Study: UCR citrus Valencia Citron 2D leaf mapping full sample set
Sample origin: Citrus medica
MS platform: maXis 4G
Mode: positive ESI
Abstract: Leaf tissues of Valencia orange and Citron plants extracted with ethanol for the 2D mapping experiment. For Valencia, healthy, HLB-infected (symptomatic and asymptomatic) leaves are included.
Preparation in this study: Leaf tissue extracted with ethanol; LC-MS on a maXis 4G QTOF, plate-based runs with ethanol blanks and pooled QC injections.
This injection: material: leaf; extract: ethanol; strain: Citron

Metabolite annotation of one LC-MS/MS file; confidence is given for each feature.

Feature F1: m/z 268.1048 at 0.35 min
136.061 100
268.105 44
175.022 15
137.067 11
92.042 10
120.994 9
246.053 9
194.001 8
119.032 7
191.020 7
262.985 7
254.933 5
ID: Likely formula C10H13N5O4 ([M+H]+, ion C10H14N5O4+). Class: Purine nucleosides.
Possible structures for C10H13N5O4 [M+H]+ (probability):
- Adenosine, Nc1ncnc2c1ncn2C1OC(CO)C(O)C1O 0.30
- other 0.70

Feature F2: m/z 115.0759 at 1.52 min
115.076 100 precursor
97.065 51 C6H9O+ loss of H2O
100.943 8
74.924 2
101.944 2
ID: Likely formula C6H10O2 ([M+H]+, ion C6H11O2+).
Possible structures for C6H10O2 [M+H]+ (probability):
- Caprolactone, O=C1CCCCCO1 0.13
- Gamma-Caprolactone, CCC1CCC(=O)O1 0.04
- Hexane-2,5-dione, CC(=O)CCC(C)=O 0.03
- other 0.80

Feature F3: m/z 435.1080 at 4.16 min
229.050 100 C13H9O4+
247.061 16 C13H11O5+
230.052 10
ID: The ion is C22H20NaO8+.

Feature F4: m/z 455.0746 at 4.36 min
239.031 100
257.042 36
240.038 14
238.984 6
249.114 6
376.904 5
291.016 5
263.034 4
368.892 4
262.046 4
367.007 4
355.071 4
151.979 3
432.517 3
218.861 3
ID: The ion is C24H16NaO8+. Class: Coumarins and derivatives.
